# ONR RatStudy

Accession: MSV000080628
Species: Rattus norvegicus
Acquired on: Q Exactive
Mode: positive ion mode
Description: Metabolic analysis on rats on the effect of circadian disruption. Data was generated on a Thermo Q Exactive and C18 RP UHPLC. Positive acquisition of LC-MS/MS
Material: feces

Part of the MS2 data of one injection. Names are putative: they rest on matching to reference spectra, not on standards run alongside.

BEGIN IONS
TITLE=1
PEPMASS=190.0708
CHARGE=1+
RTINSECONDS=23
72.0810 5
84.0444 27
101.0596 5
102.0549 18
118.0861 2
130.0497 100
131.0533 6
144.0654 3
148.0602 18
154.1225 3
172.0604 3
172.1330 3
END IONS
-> Level 2: N-acetyl-dl-glutamic acid | C7H11NO5 | [M+H]+ | CC(=O)NC(CCC(=O)O)C(=O)O.
Annotated peaks: 72.0810 C4H10N+ loss of C3H2O5; 84.0444 C4H6NO+ loss of C3H6O4; 101.0596 C5H9O2+ loss of C2H3NO3; 102.0549 C4H8NO2+ loss of C3H4O3; 118.0861 C5H12NO2+ loss of C2O3; 130.0497 C5H8NO3+ from *CC(NC(C)=O)C(=O)O; 144.0654 C6H10NO3+ loss of CH2O2; 148.0602 C5H10NO4+ loss of C2H2O; 172.0604 C7H10NO4+ loss of H2O

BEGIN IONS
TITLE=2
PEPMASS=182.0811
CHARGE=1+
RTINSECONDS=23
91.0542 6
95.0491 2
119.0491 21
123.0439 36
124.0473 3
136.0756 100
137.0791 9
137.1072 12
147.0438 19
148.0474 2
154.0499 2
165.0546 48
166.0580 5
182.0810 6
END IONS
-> Level 2: Tyrosine | C9H11NO3 | [M+H]+ | NC(Cc1ccc(O)cc1)C(=O)O No standard was run, so an isomer is possible. (Carboxylic acids and derivatives).
Annotated peaks: 91.0542 C7H7+ loss of C2H5NO3; 95.0491 C6H7O+ loss of C3H5NO2; 119.0491 C8H7O+ loss of CH5NO2; 123.0439 C7H7O2+ loss of C2H5NO; 136.0756 C8H10NO+ loss of CH2O2; 147.0438 C9H7O2+ loss of H2O + NH3; 165.0546 C9H9O3+ loss of NH3; 182.0810 C9H12NO3+ (precursor)

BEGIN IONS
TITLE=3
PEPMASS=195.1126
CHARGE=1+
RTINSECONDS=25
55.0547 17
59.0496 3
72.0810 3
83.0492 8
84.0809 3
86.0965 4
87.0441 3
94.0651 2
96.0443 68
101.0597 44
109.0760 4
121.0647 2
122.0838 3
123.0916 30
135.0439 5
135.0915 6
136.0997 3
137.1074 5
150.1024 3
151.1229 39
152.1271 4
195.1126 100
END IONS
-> The ion is C10H15N2O2+. Confidence 0.99.
Annotated peaks: 55.0547 C4H7+ loss of C6H8N2O2; 72.0810 C4H10N+ loss of C6H5NO2; 83.0492 C5H7O+ loss of C5H8N2O; 86.0965 C5H12N+ loss of C5H3NO2; 87.0441 C4H7O2+ loss of C6H8N2; 96.0443 C5H6NO+ loss of C5H9NO; 101.0597 C5H9O2+ loss of C5H6N2; 109.0760 C6H9N2+ loss of C4H6O2; 123.0916 C7H11N2+ loss of C3H4O2; 135.0439 C8H7O2+ loss of C2H8N2; 135.0915 C8H11N2+ loss of C2H4O2; 137.1074 C8H13N2+ loss of C2H2O2; 151.1229 C9H15N2+ loss of CO2; 195.1126 C10H15N2O2+ (precursor)

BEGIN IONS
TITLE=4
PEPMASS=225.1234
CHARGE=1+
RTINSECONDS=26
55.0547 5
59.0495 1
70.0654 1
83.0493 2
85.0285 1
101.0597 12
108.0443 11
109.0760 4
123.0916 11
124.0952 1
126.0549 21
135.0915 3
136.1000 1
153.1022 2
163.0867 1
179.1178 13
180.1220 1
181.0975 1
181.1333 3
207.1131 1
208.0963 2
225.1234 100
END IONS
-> The ion is C11H17N2O3+. Confidence 0.99.
Annotated peaks: 55.0547 C4H7+ loss of C7H10N2O3; 59.0495 C3H7O+ loss of C8H10N2O2; 70.0654 C4H8N+ loss of C7H9NO3; 83.0493 C5H7O+ loss of C6H10N2O2; 85.0285 C4H5O2+ loss of C7H12N2O; 101.0597 C5H9O2+ loss of C6H8N2O; 108.0443 C6H6NO+ loss of C5H11NO2; 109.0760 C6H9N2+ loss of C5H8O3; 123.0916 C7H11N2+ loss of C4H6O3; 126.0549 C6H8NO2+ loss of C5H9NO; 135.0915 C8H11N2+ loss of C3H6O3; 153.1022 C8H13N2O+ loss of C3H4O2; 163.0867 C9H11N2O+ loss of C2H6O2; 179.1178 C10H15N2O+ loss of CH2O2; 181.0975 C9H13N2O2+ loss of C2H4O; 181.1333 C10H17N2O+ loss of CO2; 207.1131 C11H15N2O2+ loss of H2O; 208.0963 C11H14NO3+ loss of NH3; 225.1234 C11H17N2O3+ (precursor)

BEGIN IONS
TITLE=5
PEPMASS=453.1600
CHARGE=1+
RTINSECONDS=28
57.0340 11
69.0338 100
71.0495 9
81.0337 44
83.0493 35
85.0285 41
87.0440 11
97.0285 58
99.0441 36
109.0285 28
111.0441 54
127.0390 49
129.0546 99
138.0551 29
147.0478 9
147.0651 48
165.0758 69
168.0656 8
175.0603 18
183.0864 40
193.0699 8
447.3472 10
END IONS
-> The ion is C18H29O13+. Confidence 0.92.
Annotated peaks: 57.0340 C3H5O+; 69.0338 C4H5O+; 71.0495 C4H7O+; 81.0337 C5H5O+; 83.0493 C5H7O+; 85.0285 C4H5O2+; 87.0440 C4H7O2+; 97.0285 C5H5O2+; 99.0441 C5H7O2+; 109.0285 C6H5O2+; 111.0441 C6H7O2+; 127.0390 C6H7O3+; 129.0546 C6H9O3+; 147.0651 C6H11O4+; 165.0758 C6H13O5+; 175.0603 C7H11O5+; 183.0864 C6H15O6+; 193.0699 C7H13O6+

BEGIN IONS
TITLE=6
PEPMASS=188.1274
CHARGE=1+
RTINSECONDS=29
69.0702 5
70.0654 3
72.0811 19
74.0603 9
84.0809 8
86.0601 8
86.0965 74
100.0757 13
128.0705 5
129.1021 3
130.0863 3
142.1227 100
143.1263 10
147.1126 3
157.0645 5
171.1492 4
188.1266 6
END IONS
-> C9H18NO3+; most likely C9H17NO3 as [M+H]+. No structure assigned. Confidence 0.96.
Possible structures for C9H17NO3 [M+H]+ (probability): 4-methyl-2-(propanoylamino)pentanoic acid, CCC(=O)NC(CC(C)C)C(=O)O, p=0.05; 4-methyl-2-(2-oxopropylamino)pentanoic acid, CC(=O)CNC(CC(C)C)C(=O)O, p=0.05; 3-methyl-2-(propanoylamino)pentanoic acid, CCC(=O)NC(C(=O)O)C(C)CC (in silico), p=0.04; none of these, p=0.86
Annotated peaks: 69.0702 C5H9+ loss of C4H9NO3; 72.0811 C4H10N+ loss of C5H8O3; 74.0603 C3H8NO+ loss of C6H10O2; 84.0809 C5H10N+ loss of C4H8O3; 86.0601 C4H8NO+ loss of C5H10O2; 86.0965 C5H12N+ loss of C4H6O3; 100.0757 C5H10NO+ loss of C4H8O2; 128.0705 C6H10NO2+ loss of C3H8O; 142.1227 C8H16NO+ loss of CH2O2; 188.1266 C9H18NO3+ (precursor)

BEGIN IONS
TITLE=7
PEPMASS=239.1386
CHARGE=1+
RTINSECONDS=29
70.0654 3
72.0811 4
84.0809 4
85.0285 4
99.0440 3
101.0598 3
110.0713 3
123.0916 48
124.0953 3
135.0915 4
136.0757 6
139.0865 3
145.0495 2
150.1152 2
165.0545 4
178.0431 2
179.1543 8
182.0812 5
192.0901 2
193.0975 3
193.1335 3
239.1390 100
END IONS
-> The ion is C12H19N2O3+. Confidence 0.94.
Annotated peaks: 70.0654 C4H8N+ loss of C8H11NO3; 72.0811 C4H10N+ loss of C8H9NO3; 84.0809 C5H10N+ loss of C7H9NO3; 85.0285 C4H5O2+ loss of C8H14N2O; 99.0440 C5H7O2+ loss of C7H12N2O; 101.0598 C5H9O2+ loss of C7H10N2O; 123.0916 C7H11N2+ loss of C5H8O3; 135.0915 C8H11N2+ loss of C4H8O3; 136.0757 C8H10NO+ loss of C4H9NO2; 139.0865 C7H11N2O+ loss of C5H8O2; 165.0545 C9H9O3+ loss of C3H10N2; 182.0812 C9H12NO3+ loss of C3H7N; 193.0975 C10H13N2O2+ loss of C2H6O; 193.1335 C11H17N2O+ loss of CH2O2; 239.1390 C12H19N2O3+ (precursor)

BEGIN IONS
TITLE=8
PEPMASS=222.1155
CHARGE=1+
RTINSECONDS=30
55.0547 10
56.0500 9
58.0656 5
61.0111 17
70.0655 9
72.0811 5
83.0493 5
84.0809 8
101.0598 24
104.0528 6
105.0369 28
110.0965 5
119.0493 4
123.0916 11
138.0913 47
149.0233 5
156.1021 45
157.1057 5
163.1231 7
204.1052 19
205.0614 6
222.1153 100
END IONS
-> C9H20NO3S+; most likely C9H19NO3S as [M+H]+. No structure assigned. Confidence 0.95.
Annotated peaks: 55.0547 C4H7+ loss of C5H13NO3S; 56.0500 C3H6N+ loss of C6H14O3S; 58.0656 C3H8N+ loss of C6H12O3S; 61.0111 C2H5S+ loss of C7H15NO3; 70.0655 C4H8N+ loss of C5H12O3S; 72.0811 C4H10N+ loss of C5H10O3S; 83.0493 C5H7O+ loss of C4H13NO2S; 84.0809 C5H10N+ loss of C4H10O3S; 101.0598 C5H9O2+ loss of C4H11NOS; 104.0528 C4H10NS+ loss of C5H10O3; 105.0369 C4H9OS+ loss of C5H11NO2; 110.0965 C7H12N+ loss of C2H8O3S; 119.0493 C8H7O+ loss of CH13NO2S; 138.0913 C8H12NO+ loss of CH8O2S; 156.1021 C8H14NO2+ loss of CH6OS; 204.1052 C9H18NO2S+ loss of H2O; 222.1153 C9H20NO3S+ (precursor)

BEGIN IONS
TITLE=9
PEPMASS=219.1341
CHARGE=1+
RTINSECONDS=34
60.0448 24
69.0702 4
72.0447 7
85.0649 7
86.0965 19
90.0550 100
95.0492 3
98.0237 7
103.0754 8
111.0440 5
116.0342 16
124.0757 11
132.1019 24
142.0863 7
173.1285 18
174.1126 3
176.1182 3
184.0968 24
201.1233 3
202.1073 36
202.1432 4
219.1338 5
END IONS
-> C9H19N2O4+; most likely C9H18N2O4 as [M+H]+. No structure assigned. Likely class: Carboxylic acids and derivatives. Confidence 0.96.
Possible structures for C9H18N2O4 [M+H]+ (probability): Pantothenamide, CC(C)(CO)C(O)C(=O)NCCC(N)=O, p=0.47; CC(C)(CN)C(O)C(=O)NCCC(=O)O, p=0.04; none of these, p=0.49
Annotated peaks: 60.0448 C2H6NO+ loss of C7H13NO3; 72.0447 C3H6NO+ loss of C6H13NO3; 85.0649 C5H9O+ loss of C4H10N2O3; 86.0965 C5H12N+ loss of C4H7NO4; 90.0550 C3H8NO2+ loss of C6H11NO2; 98.0237 C4H4NO2+ loss of C5H15NO2; 103.0754 C5H11O2+ loss of C4H8N2O2; 111.0440 C6H7O2+ loss of C3H12N2O2; 116.0342 C4H6NO3+ loss of C5H13NO; 124.0757 C7H10NO+ loss of C2H9NO3; 132.1019 C6H14NO2+ loss of C3H5NO2; 142.0863 C7H12NO2+ loss of C2H7NO2; 173.1285 C8H17N2O2+ loss of CH2O2; 184.0968 C9H14NO3+ loss of H2O + NH3; 202.1073 C9H16NO4+ loss of NH3; 219.1338 C9H19N2O4+ (precursor)

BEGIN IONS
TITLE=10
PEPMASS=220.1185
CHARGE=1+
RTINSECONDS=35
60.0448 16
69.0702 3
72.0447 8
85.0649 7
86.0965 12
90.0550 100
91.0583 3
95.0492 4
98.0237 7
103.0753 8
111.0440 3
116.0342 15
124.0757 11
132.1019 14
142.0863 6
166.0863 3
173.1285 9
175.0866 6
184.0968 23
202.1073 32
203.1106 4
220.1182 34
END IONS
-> [M+H]+, C9H17NO5, CC(C)(CO)C(O)C(=O)NCCC(=O)O, pantothenic acid [level 2].
Annotated peaks: 69.0702 C5H9+ loss of C4H9NO5; 72.0447 C3H6NO+ loss of C6H12O4; 85.0649 C5H9O+ loss of C4H9NO4; 86.0965 C5H12N+ loss of C4H6O5; 90.0550 C3H8NO2+ loss of C6H10O3; 95.0492 C6H7O+ loss of C3H11NO4; 98.0237 C4H4NO2+ loss of C5H14O3; 103.0753 C5H11O2+ from *C(O)C(C)(C)CO; 116.0342 C4H6NO3+ from *C(=O)NCCC(=O)O; 124.0757 C7H10NO+ loss of C2H8O4; 142.0863 C7H12NO2+ loss of C2H6O3; 166.0863 C9H12NO2+ loss of 3 H2O; 184.0968 C9H14NO3+ loss of 2 H2O; 202.1073 C9H16NO4+ loss of H2O; 220.1182 C9H18NO5+ (precursor)

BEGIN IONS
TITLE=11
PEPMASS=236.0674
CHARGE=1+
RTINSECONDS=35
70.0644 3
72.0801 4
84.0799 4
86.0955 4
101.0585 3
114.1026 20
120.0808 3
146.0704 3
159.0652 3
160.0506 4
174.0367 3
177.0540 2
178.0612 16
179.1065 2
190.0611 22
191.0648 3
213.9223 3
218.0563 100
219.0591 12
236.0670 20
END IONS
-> C10H10N3O4+; most likely C10H9N3O4 as [M+H]+. No structure assigned. Confidence 0.92.
Annotated peaks: 178.0612 C8H8N3O2+ loss of C2H2O2; 190.0611 C9H8N3O2+ loss of CH2O2; 218.0563 C10H8N3O3+ loss of H2O; 236.0670 C10H10N3O4+ (precursor)

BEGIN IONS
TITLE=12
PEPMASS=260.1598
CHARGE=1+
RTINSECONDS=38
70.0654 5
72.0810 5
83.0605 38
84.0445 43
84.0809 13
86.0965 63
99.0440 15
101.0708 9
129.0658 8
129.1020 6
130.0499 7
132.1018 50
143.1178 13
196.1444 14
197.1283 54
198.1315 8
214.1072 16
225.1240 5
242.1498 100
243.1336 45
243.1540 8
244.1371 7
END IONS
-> C11H22N3O4+; most likely C11H21N3O4 as [M+H]+. No structure assigned. Confidence 0.97.
Possible structures for C11H21N3O4 [M+H]+ (probability): Gln-Ile, CCC(C)C(NC(=O)C(N)CCC(N)=O)C(=O)O, p=0.10; Gln-Leu, CC(C)CC(NC(=O)C(N)CCC(N)=O)C(=O)O, p=0.06; none of these, p=0.84
Annotated peaks: 70.0654 C4H8N+ loss of C7H14N2O4; 72.0810 C4H10N+ loss of C7H12N2O4; 83.0605 C4H7N2+ loss of C7H15NO4; 84.0445 C4H6NO+ loss of C7H16N2O3; 84.0809 C5H10N+ loss of C6H12N2O4; 86.0965 C5H12N+ loss of C6H10N2O4; 99.0440 C5H7O2+ loss of C6H15N3O2; 101.0708 C4H9N2O+ loss of C7H13NO3; 129.0658 C5H9N2O2+ loss of C6H13NO2; 129.1020 C6H13N2O+ loss of C5H9NO3; 130.0499 C5H8NO3+ loss of C6H14N2O; 132.1018 C6H14NO2+ loss of C5H8N2O2; 143.1178 C7H15N2O+ loss of C4H7NO3; 196.1444 C10H18N3O+ loss of CH2O2 + H2O; 197.1283 C10H17N2O2+ loss of CH5NO2; 214.1072 C10H16NO4+ loss of CH6N2; 225.1240 C11H17N2O3+ loss of H2O + NH3; 242.1498 C11H20N3O3+ loss of H2O; 243.1336 C11H19N2O4+ loss of NH3

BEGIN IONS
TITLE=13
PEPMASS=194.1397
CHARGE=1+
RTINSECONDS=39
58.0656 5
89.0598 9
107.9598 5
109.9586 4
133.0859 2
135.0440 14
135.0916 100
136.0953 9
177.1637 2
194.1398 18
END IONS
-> C9H16N5+; most likely C9H15N5 as [M+H]+. No structure assigned. Confidence 0.91.
Annotated peaks: 58.0656 C3H8N+ loss of C6H8N4; 135.0916 C8H11N2+ loss of CH5N3; 194.1398 C9H16N5+ (precursor)

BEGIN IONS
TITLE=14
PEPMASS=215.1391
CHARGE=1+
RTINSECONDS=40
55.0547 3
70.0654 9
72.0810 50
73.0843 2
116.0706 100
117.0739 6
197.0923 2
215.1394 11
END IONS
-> [M+H]+ of Valylproline (C10H18N2O3); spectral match. CC(C)C(N)C(=O)N1CCCC1C(=O)O. Compound class: Organic acids and derivatives > Carboxylic acids and derivatives.
Annotated peaks: 55.0547 C4H7+ loss of C6H12N2O3; 70.0654 C4H8N+ pyrrolinium (proline/pyrrolidine immonium); 72.0810 C4H10N+ valine immonium; 116.0706 C5H10NO2+ from *N1CCCC1C(=O)O; 215.1394 C10H19N2O3+ (precursor)

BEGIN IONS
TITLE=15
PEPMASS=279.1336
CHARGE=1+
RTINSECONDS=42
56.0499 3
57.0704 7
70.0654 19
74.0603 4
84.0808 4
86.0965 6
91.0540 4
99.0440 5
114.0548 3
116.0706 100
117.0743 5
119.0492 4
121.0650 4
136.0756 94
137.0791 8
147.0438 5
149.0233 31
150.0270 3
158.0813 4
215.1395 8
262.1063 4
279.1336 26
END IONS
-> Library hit: tyrosyl-proline; C14H18N2O4; [M+H]+; c1cc(O)ccc1CC(N)C(=O)N1CCCC1C(=O)O.
Annotated peaks: 70.0654 C4H8N+ pyrrolinium (proline/pyrrolidine immonium); 84.0808 C5H10N+ loss of C9H9NO4; 86.0965 C5H12N+ loss of C9H7NO4; 91.0540 C7H7+ benzyl/tropylium; 114.0548 C5H8NO2+ from *N1CCCC1C(=O)O; 116.0706 C5H10NO2+ from *N1CCCC1C(=O)O; 119.0492 C8H7O+ loss of C6H12N2O3; 121.0650 C8H9O+ loss of C6H10N2O3; 136.0756 C8H10NO+ tyrosine immonium; 147.0438 C9H7O2+ loss of C5H12N2O2; 149.0233 C8H5O3+ loss of C6H14N2O; 262.1063 C14H16NO4+ loss of NH3; 279.1336 C14H19N2O4+ (precursor)

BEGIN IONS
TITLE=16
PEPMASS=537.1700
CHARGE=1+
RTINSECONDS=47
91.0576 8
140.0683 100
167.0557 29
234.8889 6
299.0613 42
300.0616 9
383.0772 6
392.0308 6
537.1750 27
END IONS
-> Unknown.

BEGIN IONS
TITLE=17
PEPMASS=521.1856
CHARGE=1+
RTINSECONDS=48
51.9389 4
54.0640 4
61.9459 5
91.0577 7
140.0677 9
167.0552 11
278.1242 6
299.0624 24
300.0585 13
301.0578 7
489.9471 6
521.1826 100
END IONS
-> Not annotated.

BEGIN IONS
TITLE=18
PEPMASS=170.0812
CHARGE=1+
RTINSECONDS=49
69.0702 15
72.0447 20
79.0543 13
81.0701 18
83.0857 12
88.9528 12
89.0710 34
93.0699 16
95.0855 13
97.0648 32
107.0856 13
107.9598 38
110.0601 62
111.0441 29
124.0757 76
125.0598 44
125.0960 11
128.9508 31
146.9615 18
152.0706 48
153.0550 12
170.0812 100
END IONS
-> The ion is C8H12NO3+. Confidence 1.00.
Annotated peaks: 69.0702 C5H9+ loss of C3H3NO3; 72.0447 C3H6NO+ loss of C5H6O2; 79.0543 C6H7+ loss of C2H5NO3; 81.0701 C6H9+ loss of C2H3NO3; 83.0857 C6H11+ loss of C2HNO3; 93.0699 C7H9+ loss of CH3NO3; 95.0855 C7H11+ loss of CHNO3; 97.0648 C6H9O+ loss of C2H3NO2; 110.0601 C6H8NO+ loss of C2H4O2; 111.0441 C6H7O2+ loss of C2H5NO; 124.0757 C7H10NO+ loss of CH2O2; 125.0598 C7H9O2+ loss of CH3NO; 152.0706 C8H10NO2+ loss of H2O; 153.0550 C8H9O3+ loss of NH3; 170.0812 C8H12NO3+ (precursor)

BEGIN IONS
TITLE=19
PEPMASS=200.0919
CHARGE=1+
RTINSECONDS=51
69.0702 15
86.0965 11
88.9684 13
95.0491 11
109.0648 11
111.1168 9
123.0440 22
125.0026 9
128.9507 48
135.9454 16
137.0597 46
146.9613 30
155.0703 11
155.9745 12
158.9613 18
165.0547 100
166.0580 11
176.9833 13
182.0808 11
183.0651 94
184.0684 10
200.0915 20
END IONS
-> The ion is C9H14NO4+. Confidence 1.00.
Annotated peaks: 69.0702 C5H9+ loss of C4H5NO4; 95.0491 C6H7O+ loss of C3H7NO3; 109.0648 C7H9O+ loss of C2H5NO3; 123.0440 C7H7O2+ loss of C2H7NO2; 137.0597 C8H9O2+ loss of CH5NO2; 155.0703 C8H11O3+ loss of CH3NO; 165.0547 C9H9O3+ loss of H2O + NH3; 182.0808 C9H12NO3+ loss of H2O; 183.0651 C9H11O4+ loss of NH3; 200.0915 C9H14NO4+ (precursor)

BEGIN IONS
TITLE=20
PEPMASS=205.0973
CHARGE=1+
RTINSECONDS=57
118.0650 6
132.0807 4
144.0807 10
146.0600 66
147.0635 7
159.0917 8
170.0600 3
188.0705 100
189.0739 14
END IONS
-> C11H12N2O2, seen as [M+H]+. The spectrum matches Tryptophan, NC(Cc1c[nH]c2ccccc12)C(=O)O (MSI level 2). Could also be O=C(O)CNCc1c[nH]c2ccccc12.
Annotated peaks: 118.0650 C8H8N+ loss of C3H5NO2; 132.0807 C9H10N+ loss of C2H3NO2; 144.0807 C10H10N+ loss of CH3NO2; 146.0600 C9H8NO+ loss of C2H5NO; 159.0917 C10H11N2+ loss of CH2O2; 170.0600 C11H8NO+ loss of H2O + NH3; 188.0705 C11H10NO2+ loss of NH3

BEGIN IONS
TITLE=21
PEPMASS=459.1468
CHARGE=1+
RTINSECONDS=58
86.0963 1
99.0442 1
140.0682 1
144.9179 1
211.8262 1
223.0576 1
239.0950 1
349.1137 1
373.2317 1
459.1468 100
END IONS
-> No annotation.

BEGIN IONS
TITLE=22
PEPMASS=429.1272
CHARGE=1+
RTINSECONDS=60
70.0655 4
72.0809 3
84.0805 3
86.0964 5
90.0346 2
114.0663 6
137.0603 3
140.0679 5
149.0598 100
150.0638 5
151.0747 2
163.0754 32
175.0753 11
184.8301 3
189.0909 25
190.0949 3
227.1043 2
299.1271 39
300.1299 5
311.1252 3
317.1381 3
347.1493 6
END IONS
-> Not annotated.

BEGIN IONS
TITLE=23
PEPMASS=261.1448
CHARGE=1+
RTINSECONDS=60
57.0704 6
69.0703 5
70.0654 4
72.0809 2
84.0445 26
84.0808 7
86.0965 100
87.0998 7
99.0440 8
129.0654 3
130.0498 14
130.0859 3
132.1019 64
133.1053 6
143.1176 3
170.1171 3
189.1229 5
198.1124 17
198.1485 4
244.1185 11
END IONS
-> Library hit: gamma-Glutamylleucine; C11H20N2O5; [M+H]+; N(C(=O)CCC(N)C(=O)O)C(CC(C)C)C(=O)O. No standard was run, so an isomer is possible.
Annotated peaks: 84.0445 C4H6NO+ loss of C7H15NO4; 86.0965 C5H12N+ loss of C6H9NO5; 130.0498 C5H8NO3+ loss of C6H13NO2; 132.1019 C6H14NO2+ loss of C5H7NO3; 170.1171 C9H16NO2+ loss of C2H5NO3; 198.1124 C10H16NO3+ loss of CH5NO2; 244.1185 C11H18NO5+ loss of NH3

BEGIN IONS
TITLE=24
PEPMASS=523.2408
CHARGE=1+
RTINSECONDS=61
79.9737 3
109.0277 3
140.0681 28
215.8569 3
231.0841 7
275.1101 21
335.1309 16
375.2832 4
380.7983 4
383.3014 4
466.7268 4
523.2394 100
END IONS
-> Unknown.

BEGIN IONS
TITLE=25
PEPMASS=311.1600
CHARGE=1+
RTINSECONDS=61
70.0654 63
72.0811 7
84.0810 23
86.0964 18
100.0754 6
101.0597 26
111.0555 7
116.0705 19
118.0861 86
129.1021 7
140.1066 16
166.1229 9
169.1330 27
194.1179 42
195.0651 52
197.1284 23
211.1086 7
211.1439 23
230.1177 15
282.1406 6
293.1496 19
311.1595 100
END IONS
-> The ion is C15H23N2O5+. Confidence 0.99.
Annotated peaks: 70.0654 C4H8N+; 72.0811 C4H10N+; 84.0810 C5H10N+; 86.0964 C5H12N+; 100.0754 C5H10NO+; 101.0597 C5H9O2+; 111.0555 C5H7N2O+; 116.0705 C5H10NO2+ loss of C10H13NO3; 118.0861 C5H12NO2+ loss of C10H11NO3; 129.1021 C6H13N2O+ loss of C9H10O4; 140.1066 C8H14NO+ loss of C7H9NO4; 166.1229 C10H16NO+ loss of C5H7NO4; 169.1330 C9H17N2O+ loss of C6H6O4; 194.1179 C11H16NO2+ loss of C4H7NO3; 195.0651 C10H11O4+ loss of C5H12N2O; 197.1284 C10H17N2O2+ loss of C5H6O3; 211.1086 C10H15N2O3+ loss of C5H8O2; 211.1439 C11H19N2O2+ loss of C4H4O3; 230.1177 C14H16NO2+ loss of CH7NO3; 293.1496 C15H21N2O4+ loss of H2O; 311.1595 C15H23N2O5+ (precursor)
